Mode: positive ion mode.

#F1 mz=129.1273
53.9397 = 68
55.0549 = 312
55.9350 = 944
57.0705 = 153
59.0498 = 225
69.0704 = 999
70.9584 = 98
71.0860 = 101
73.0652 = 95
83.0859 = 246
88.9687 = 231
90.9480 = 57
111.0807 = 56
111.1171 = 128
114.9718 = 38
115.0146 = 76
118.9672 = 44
Main product ions: 111.1171 C8H15+, 83.0859 C6H11+, 69.0704 C5H9+, 59.0498 C3H7O+, 57.0705 C4H9+, 55.0549 C4H7+. Ion C8H17O+, likely [M+H]+ of C8H16O; structure open. Confidence 0.99. Observed at 0.0 min.
Possible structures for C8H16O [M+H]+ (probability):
- 1-Octen-3-ol, C=CC(O)CCCCC (0.06)
- 2,5-dimethylhexanal, CC(C)CCC(C)C=O (0.04)
- 2-methylheptanal, CCCCCC(C)C=O (0.03)
- something else (0.87)

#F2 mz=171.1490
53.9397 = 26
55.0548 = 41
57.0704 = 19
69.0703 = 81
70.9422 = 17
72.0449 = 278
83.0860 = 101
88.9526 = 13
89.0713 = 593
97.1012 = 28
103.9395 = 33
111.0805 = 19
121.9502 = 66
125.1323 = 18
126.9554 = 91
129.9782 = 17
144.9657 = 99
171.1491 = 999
Peaks explained: 89.0713 C3H9N2O+, 83.0860 C6H11+, 72.0449 C3H6NO+, 69.0703 C5H9+. Ion C9H19N2O+, likely [M+H]+ of C9H18N2O; structure open. Confidence 0.91. Observed at 0.1 min.

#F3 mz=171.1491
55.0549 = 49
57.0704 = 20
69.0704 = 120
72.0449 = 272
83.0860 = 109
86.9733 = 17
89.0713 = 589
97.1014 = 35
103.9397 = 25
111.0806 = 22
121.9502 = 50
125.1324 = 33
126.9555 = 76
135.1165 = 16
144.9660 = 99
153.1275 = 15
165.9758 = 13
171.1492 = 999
Peaks explained: 89.0713 C3H9N2O+, 72.0449 C3H6NO+. Ion C9H19N2O+, likely [M+H]+ of C9H18N2O; structure open. Confidence 0.90. Observed at 0.2 min.
Possible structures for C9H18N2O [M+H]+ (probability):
- 3-Cyclohexyl-1,1-dimethylurea, CN(C)C(=O)NC1CCCCC1 (0.49)
- something else (0.51)

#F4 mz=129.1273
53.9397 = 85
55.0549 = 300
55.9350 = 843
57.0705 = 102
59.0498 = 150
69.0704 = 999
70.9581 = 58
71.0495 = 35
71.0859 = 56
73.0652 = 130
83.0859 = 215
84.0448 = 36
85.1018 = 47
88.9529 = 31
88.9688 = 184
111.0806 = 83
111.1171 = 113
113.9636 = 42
Main product ions: 83.0859 C6H11+, 69.0704 C5H9+, 55.0549 C4H7+. Ion C8H17O+, likely [M+H]+ of C8H16O; structure open. Confidence 0.98. Observed at 0.3 min.
Possible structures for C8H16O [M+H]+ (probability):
- 1-Octen-3-ol, C=CC(O)CCCCC (0.06)
- 2,5-dimethylhexanal, CC(C)CCC(C)C=O (0.04)
- 2-methylheptanal, CCCCCC(C)C=O (0.03)
- something else (0.87)

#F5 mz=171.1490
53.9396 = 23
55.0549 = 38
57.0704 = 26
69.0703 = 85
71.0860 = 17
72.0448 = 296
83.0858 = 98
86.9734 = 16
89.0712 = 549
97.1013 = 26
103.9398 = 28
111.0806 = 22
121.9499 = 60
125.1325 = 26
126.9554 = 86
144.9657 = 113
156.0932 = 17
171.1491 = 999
Fragment formulas: 89.0712 C3H9N2O+, 83.0858 C6H11+, 72.0448 C3H6NO+. Ion C9H19N2O+, likely [M+H]+ of C9H18N2O; structure open. Confidence 0.91. Observed at 0.3 min.

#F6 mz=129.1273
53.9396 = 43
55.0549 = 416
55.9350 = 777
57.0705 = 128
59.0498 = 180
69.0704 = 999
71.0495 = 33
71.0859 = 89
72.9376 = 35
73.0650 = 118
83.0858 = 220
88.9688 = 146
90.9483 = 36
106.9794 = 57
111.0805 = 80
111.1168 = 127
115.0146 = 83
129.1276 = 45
Peaks explained: 83.0858 C6H11+, 69.0704 C5H9+, 59.0498 C3H7O+, 55.0549 C4H7+. Ion C8H17O+, likely [M+H]+ of C8H16O; structure open. Confidence 0.99. Observed at 0.4 min.
Possible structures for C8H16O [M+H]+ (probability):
- 1-Octen-3-ol, C=CC(O)CCCCC (0.06)
- 2,5-dimethylhexanal, CC(C)CCC(C)C=O (0.04)
- 2-methylheptanal, CCCCCC(C)C=O (0.03)
- something else (0.87)

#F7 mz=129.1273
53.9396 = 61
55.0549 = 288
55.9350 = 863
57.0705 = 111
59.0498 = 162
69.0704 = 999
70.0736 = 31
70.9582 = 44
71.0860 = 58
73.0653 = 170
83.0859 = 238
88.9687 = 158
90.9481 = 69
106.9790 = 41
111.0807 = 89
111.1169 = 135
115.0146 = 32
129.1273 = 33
Assigned ions: 83.0859 C6H11+, 69.0704 C5H9+, 55.0549 C4H7+. Ion C8H17O+, likely [M+H]+ of C8H16O; structure open. Confidence 0.99. Observed at 0.5 min.
Possible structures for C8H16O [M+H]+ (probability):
- 1-Octen-3-ol, C=CC(O)CCCCC (0.06)
- 2,5-dimethylhexanal, CC(C)CCC(C)C=O (0.04)
- 2-methylheptanal, CCCCCC(C)C=O (0.03)
- something else (0.87)

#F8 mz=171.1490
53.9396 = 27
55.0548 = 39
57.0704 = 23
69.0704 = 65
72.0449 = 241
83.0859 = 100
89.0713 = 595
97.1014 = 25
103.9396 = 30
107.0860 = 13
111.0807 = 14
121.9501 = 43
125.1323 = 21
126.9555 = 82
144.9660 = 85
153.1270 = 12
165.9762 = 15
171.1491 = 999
Fragments: 89.0713 C3H9N2O+, 72.0449 C3H6NO+. Ion C9H19N2O+, likely [M+H]+ of C9H18N2O; structure open. Confidence 0.91. Observed at 0.6 min.

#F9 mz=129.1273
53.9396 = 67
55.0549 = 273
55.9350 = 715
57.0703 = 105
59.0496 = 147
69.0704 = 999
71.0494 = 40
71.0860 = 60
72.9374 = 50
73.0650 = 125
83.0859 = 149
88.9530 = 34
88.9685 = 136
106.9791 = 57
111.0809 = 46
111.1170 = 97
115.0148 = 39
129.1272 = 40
Fragments: 69.0704 C5H9+, 55.0549 C4H7+. Ion C8H17O+, likely [M+H]+ of C8H16O; structure open. Confidence 0.99. Observed at 0.6 min.
Possible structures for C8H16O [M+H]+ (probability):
- 1-Octen-3-ol, C=CC(O)CCCCC (0.06)
- 2,5-dimethylhexanal, CC(C)CCC(C)C=O (0.04)
- 2-methylheptanal, CCCCCC(C)C=O (0.03)
- something else (0.87)

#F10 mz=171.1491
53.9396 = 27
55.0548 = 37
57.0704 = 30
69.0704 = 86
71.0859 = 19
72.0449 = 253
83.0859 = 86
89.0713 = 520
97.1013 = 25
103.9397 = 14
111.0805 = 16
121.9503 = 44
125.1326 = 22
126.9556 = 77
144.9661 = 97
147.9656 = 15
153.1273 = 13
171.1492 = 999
Peaks explained: 89.0713 C3H9N2O+, 83.0859 C6H11+, 72.0449 C3H6NO+, 69.0704 C5H9+. Ion C9H19N2O+, likely [M+H]+ of C9H18N2O; structure open. Confidence 0.91. Observed at 0.7 min.

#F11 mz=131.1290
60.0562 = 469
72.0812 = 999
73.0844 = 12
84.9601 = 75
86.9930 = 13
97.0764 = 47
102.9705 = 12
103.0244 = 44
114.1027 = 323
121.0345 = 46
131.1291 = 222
Fragment formulas: 114.1027 C5H12N3+, 72.0812 C4H10N+. [M+H]+ of Agmatine (C5H14N4); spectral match. NC(=N)NCCCCN. (Organic nitrogen compounds > Organonitrogen compounds). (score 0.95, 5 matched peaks). Observed at 0.9 min.

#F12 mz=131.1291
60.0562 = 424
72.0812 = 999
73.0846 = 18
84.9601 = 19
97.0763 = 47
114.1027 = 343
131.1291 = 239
Peaks explained: 114.1027 C5H12N3+, 72.0812 C4H10N+. [M+H]+, C5H14N4, N=C(N)NCCCCN, Agmatine [level 2]. Compound class: Organonitrogen compounds. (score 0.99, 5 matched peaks). Observed at 1.0 min.

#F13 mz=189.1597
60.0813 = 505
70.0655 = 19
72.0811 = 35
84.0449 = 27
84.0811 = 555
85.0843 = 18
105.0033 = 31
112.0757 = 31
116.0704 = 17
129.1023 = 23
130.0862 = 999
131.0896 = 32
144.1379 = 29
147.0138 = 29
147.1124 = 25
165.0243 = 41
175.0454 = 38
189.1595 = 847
Neutral losses: C3H9N (trimethylamine) to 130.0862. Diagnostic: 60.0813 protonated trimethylamine. [M+H]+ of Nepsilon,nepsilon,nepsilon-trimethyllysine (C9H20N2O2); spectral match. C[N+](C)(C)CCCCC(N)C(=O)[O-]. Class: Carboxylic acids and derivatives. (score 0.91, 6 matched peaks). Observed at 1.1 min.

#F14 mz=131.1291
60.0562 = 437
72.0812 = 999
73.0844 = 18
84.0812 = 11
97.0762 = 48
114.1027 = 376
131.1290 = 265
Fragments: 114.1027 C5H12N3+, 72.0812 C4H10N+. Neutral formula C5H14N4 ([M+H]+); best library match Agmatine, SMILES N=C(N)NCCCCN. Belongs to Organic nitrogen compounds > Organonitrogen compounds. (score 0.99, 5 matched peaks). Observed at 1.1 min.

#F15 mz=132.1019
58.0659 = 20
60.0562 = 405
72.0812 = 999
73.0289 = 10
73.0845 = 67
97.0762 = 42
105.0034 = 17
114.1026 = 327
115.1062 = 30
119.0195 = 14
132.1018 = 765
The ion is C6H14NO2+. Confidence 1.00. Observed at 1.1 min.

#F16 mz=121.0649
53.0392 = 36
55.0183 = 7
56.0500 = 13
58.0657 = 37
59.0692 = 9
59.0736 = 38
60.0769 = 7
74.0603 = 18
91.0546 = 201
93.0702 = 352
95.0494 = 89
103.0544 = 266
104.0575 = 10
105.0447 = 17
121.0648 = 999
Assigned ions: 103.0544 C8H7+, 93.0702 C7H9+, 91.0546 C7H7+. The ion is C8H9O+. Confidence 1.00. Observed at 1.2 min.

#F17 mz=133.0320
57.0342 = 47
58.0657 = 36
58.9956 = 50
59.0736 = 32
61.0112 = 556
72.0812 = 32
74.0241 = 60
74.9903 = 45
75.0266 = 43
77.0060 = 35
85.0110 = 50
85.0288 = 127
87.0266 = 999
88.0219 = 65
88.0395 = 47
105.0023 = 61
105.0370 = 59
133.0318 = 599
Peaks explained: 87.0266 C4H7S+, 85.0288 C4H5O2+, 61.0112 C2H5S+. Ion C5H9O2S+, likely [M+H]+ of C5H8O2S; structure open. Confidence 0.92. Observed at 1.3 min.
Possible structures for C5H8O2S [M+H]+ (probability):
- 3-methylsulfanyloxolan-2-one, CSC1CCOC1=O (0.42)
- something else (0.58)

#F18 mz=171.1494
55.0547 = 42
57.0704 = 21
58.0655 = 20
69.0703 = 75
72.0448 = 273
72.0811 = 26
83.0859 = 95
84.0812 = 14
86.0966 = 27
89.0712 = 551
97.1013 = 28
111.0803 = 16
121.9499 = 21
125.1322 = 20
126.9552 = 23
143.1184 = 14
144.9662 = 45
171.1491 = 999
Fragments: 89.0712 C3H9N2O+, 83.0859 C6H11+, 72.0448 C3H6NO+. Ion C9H19N2O+, likely [M+H]+ of C9H18N2O; structure open. Confidence 0.90. Observed at 1.3 min.
Possible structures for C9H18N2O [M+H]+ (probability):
- 3-Cyclohexyl-1,1-dimethylurea, CN(C)C(=O)NC1CCCCC1 (0.49)
- something else (0.51)

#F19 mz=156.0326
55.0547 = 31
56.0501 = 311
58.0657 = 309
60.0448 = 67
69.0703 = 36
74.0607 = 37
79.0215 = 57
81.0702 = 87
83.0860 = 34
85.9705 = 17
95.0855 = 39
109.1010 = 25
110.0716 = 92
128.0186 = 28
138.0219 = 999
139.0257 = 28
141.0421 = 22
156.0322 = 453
Fragments: 138.0219 C3H8NO3S+, 58.0657 C3H8N+, 56.0501 C3H6N+. Neutral formula C3H9NO4S ([M+H]+); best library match Cysteinolic acid, SMILES NC(CO)CS(=O)(=O)O. Belongs to Organic acids and derivatives > Organic sulfonic acids and derivatives. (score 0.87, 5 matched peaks). Observed at 1.4 min.

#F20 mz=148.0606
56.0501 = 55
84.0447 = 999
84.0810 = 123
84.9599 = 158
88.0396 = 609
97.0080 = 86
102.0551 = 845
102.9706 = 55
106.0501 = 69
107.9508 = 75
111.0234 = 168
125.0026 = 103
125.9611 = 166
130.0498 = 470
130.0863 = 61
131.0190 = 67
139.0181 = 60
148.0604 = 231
Main product ions: 130.0498 C5H8NO3+, 106.0501 C3H8NO3+, 102.0551 C4H8NO2+, 88.0396 C3H6NO2+, 84.0447 C4H6NO+, 56.0501 C3H6N+. The ion is C5H10NO4+. Confidence 1.00. Observed at 1.4 min.

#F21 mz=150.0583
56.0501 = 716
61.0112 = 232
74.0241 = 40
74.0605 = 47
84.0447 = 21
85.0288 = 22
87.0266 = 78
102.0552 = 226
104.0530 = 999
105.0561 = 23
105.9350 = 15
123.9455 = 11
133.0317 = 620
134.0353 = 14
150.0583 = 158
The precursor loses H3N (ammonia) to 133.0317, CH2O2 (formic acid (or H2O + CO)) to 104.0530, CH4S (methanethiol) to 102.0552. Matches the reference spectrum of Methionine. Formula C5H11NO2S, ion [M+H]+, structure CSCCC(N)C(=O)O. Compound class: Organic acids and derivatives / Carboxylic acids and derivatives. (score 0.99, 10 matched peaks). Observed at 1.4 min.

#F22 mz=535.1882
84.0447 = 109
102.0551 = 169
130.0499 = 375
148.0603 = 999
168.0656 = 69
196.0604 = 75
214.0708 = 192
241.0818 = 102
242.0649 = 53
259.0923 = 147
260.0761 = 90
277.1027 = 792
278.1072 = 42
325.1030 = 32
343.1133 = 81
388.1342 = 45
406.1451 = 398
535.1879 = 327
Assigned ions: 406.1451 C15H24N3O10+, 277.1027 C10H17N2O7+, 148.0603 C5H10NO4+. Ion C20H31N4O13+, likely [M+H]+ of C20H30N4O13; structure open. Likely class: Carboxylic acids and derivatives. Confidence 1.00. Observed at 1.4 min.
Possible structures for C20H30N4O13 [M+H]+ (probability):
- NC(CCC(=O)NC(CCC(=O)NC(CCC(=O)NC(CCC(=O)O)C(=O)O)C(=O)O)C(=O)O)C(=O)O (in silico) (0.15)
- NC(CCC(=O)NC(CCC(=O)NC(CCC(=O)O)C(=O)NC(CCC(=O)O)C(=O)O)C(=O)O)C(=O)O (0.14)
- NC(CCC(=O)NC(CCC(=O)O)C(=O)NC(CCC(=O)NC(CCC(=O)O)C(=O)O)C(=O)O)C(=O)O (0.10)
- something else (0.61)

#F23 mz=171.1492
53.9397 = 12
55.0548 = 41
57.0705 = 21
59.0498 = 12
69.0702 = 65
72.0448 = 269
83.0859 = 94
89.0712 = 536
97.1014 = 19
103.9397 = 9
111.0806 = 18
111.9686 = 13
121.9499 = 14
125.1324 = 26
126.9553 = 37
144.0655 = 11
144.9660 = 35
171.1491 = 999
Ion C9H19N2O+, likely [M+H]+ of C9H18N2O; structure open. Confidence 0.92. Observed at 1.5 min.
Possible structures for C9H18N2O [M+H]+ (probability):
- 3-Cyclohexyl-1,1-dimethylurea, CN(C)C(=O)NC1CCCCC1 (0.49)
- something else (0.51)

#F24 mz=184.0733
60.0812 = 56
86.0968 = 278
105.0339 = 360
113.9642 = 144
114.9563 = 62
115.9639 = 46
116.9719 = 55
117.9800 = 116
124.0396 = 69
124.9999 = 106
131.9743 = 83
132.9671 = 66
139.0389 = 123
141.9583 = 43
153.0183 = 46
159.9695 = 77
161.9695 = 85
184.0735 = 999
Fragments: 124.9999 C2H6O4P+, 86.0968 C5H12N+, 60.0812 C3H10N+. The ion is C5H15NO4P+. Confidence 0.94. Observed at 1.5 min.

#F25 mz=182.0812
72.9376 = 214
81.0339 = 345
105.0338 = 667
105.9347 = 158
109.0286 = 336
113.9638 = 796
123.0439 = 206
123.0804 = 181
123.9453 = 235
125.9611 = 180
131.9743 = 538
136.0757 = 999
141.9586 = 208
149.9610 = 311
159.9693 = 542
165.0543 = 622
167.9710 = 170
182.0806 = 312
Ion C9H12NO3+, likely [M+H]+ of C9H11NO3; structure open. Confidence 0.90. Observed at 1.5 min.
Possible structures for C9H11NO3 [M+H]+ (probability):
- Tyrosine, NC(Cc1ccc(O)cc1)C(=O)O (0.26)
- 3-Hydroxyphenylalanine, NC(Cc1cccc(O)c1)C(=O)O (0.04)
- o-Tyrosine, NC(Cc1ccccc1O)C(=O)O (0.03)
- something else (0.67)

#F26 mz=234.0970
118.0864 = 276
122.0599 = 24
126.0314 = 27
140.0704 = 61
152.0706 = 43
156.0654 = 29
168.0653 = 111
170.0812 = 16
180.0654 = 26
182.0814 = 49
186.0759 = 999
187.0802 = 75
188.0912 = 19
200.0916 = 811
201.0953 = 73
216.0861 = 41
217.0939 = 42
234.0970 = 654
Fragment formulas: 186.0759 C8H12NO4+, 168.0653 C8H10NO3+, 140.0704 C7H10NO2+, 118.0864 C5H12NO2+. Ion C9H16NO6+, likely [M+H]+ of C9H15NO6; structure open. Confidence 0.76. Observed at 1.5 min.

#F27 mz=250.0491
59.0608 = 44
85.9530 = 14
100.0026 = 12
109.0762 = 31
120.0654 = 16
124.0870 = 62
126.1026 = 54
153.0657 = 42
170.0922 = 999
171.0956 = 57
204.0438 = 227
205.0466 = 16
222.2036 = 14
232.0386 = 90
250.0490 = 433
Fragment formulas: 232.0386 C7H10N3O4S+, 204.0438 C6H10N3O3S+, 170.0922 C7H12N3O2+, 126.1026 C6H12N3+, 124.0870 C6H10N3+, 59.0608 C2H7N2+. Ion C7H12N3O5S+, likely [M+H]+ of C7H11N3O5S; structure open. Likely class: Carboxylic acids and derivatives. Confidence 0.99. Observed at 1.5 min.
Possible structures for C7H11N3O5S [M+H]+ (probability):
- Cn1cnc(CC(NS(=O)(=O)O)C(=O)O)c1 (in silico) (0.16)
- Cn1cncc1CC(NS(=O)(=O)O)C(=O)O (in silico) (0.05)
- something else (0.79)

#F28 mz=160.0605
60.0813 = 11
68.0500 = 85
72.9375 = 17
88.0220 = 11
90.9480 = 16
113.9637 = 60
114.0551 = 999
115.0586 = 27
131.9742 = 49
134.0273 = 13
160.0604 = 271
Fragment formulas: 114.0551 C5H8NO2+, 68.0500 C4H6N+. The ion is C6H10NO4+. Likely class: Carboxylic acids and derivatives. May be an in-source fragment. Confidence 1.00. Observed at 1.5 min.

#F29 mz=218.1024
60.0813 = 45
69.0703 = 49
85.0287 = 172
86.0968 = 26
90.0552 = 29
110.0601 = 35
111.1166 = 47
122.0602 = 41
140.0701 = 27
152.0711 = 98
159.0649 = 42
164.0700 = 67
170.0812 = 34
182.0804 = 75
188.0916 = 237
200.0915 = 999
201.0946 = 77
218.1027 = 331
Ion C9H16NO5+, likely [M+H]+ of C9H15NO5; structure open. Confidence 0.70. Observed at 1.5 min.
Possible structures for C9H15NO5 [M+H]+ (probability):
- COC1=C(NCO)CC(O)(CO)CC1=O (in silico) (0.20)
- O=C1CCC2(CO)C(O)C(O)C(O)CN12 (0.05)
- something else (0.75)

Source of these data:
Organism or sample type: Pavona decussata
Instrument: ThermoTM Q-ExactiveTM mass spectrometer
Preparation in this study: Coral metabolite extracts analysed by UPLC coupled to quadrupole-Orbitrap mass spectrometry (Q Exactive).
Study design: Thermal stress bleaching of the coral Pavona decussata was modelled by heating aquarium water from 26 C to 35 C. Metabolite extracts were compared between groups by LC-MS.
Material: coral
Title: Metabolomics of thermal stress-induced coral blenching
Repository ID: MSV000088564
